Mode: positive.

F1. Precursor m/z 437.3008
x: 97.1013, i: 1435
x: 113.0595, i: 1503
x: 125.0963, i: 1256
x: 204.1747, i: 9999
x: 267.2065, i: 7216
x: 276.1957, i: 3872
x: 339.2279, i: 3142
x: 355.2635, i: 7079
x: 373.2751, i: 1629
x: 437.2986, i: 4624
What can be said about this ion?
C24H41N2O5+; most likely C24H40N2O5 as [M+H]+. No structure assigned. Retention 4.9 min.
Fragment ions: 97.1013 C7H13+ | 113.0595 C6H9O2+ | 125.0963 C8H13O+ | 204.1747 C14H22N+ | 267.2065 C15H27N2O2+ | 276.1957 C17H26NO2+ | 339.2279 C18H31N2O4+ (loss of C6H10O) | 437.2986 precursor

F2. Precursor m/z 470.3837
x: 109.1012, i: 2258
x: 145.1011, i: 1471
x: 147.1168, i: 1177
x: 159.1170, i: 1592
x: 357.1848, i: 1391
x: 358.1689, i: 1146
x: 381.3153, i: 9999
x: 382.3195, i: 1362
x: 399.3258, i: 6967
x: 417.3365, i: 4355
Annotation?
C27H52NO5+; most likely C27H48O5 as [M+NH4]+. No structure assigned. Likely class: Steroids and steroid derivatives. Retention 5.0 min.
Fragment ions: 109.1012 C8H13+ | 145.1011 C11H13+ | 147.1168 C11H15+ | 159.1170 C12H15+ | 381.3153 C27H41O+ (loss of H11NO4) | 399.3258 C27H43O2+ (loss of H9NO3) | 417.3365 C27H45O3+ (loss of 2 H2O + NH3)
Possible structures for C27H48O5 [M+NH4]+ (probability): 5beta-Bufol, CC(CCCC(C)(O)CO)C1CCC2C3C(O)CC4CC(O)CCC4(C)C3CC(O)C12C 0.14 | 5b-Cholestane-3a,7a,12a,24,25-pentol, CC(CCC(O)C(C)(C)O)C1CCC2C3C(O)CC4CC(O)CCC4(C)C3CC(O)C12C 0.08 | 5b-Cholestane-3a,7a,12a,23R,25-pentol, CC(CC(O)CC(C)(C)O)C1CCC2C3C(O)CC4CC(O)CCC4(C)C3CC(O)C12C 0.05 | 5beta-cholestane-3alpha,7alpha,12alpha,24,26-pentol, CC(CO)C(O)CCC(C)C1CCC2C3C(O)CC4CC(O)CCC4(C)C3CC(O)C12C 0.04 | something else 0.69

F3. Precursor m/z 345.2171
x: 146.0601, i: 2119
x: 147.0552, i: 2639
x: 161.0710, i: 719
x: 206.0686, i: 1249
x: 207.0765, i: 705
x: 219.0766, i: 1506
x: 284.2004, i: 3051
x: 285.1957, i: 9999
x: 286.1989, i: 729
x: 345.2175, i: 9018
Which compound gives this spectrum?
C20H29N2O3+; most likely C20H28N2O3 as [M+H]+. No structure assigned. Retention 5.1 min.
Fragment ions: 146.0601 C9H8NO+ | 147.0552 C8H7N2O+ | 161.0710 C9H9N2O+ | 206.0686 C10H10N2O3+• | 207.0765 C10H11N2O3+ | 219.0766 C11H11N2O3+ | 284.2004 C19H26NO+ (loss of CH3NO2) | 285.1957 C18H25N2O+ (loss of C2H4O2) | 345.2175 precursor

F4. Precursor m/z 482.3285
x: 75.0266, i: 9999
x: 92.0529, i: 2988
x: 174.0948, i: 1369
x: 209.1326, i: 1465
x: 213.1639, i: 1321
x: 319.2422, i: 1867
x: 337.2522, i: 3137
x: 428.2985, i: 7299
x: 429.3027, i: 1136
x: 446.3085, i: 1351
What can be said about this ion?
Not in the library, but it fragments like Met-CA (CSCCC(NC(=O)CCC(C)C1CCC2C3C(O)CC4CC(O)CCC4(C)C3CC(O)C12C)C(=O)O) offset by -58.0055 = -C2H2O2. So [M+H]+ of C27H47NO4S. The formula is firmer than the structure. Retention 5.1 min.
Fragment ions: 75.0266 C3H7S+ | 92.0529 C3H10NS+ | 174.0948 C8H16NOS+ | 209.1326 C16H17+ | 213.1639 C16H21+ | 319.2422 C24H31+ | 337.2522 C24H33O+ | 428.2985 C27H42NOS+ (loss of 3 H2O) | 446.3085 C27H44NO2S+ (loss of 2 H2O)

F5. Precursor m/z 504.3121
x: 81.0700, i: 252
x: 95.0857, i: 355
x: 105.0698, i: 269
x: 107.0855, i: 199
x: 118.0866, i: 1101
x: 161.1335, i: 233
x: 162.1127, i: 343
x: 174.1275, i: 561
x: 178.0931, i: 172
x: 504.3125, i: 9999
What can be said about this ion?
C27H47NNaO4S+; most likely C27H47NO4S as [M+Na]+. No structure assigned. Likely class: Steroids and steroid derivatives. This ion alone may not settle the call. Retention 5.1 min.
Fragment ions: 81.0700 C6H9+ | 95.0857 C7H11+ | 105.0698 C8H9+ | 107.0855 C8H11+ | 118.0866 C5H12NO2+ | 161.1335 C12H17+ | 162.1127 C7H16NO3+ | 174.1275 C12H16N+ | 504.3125 precursor
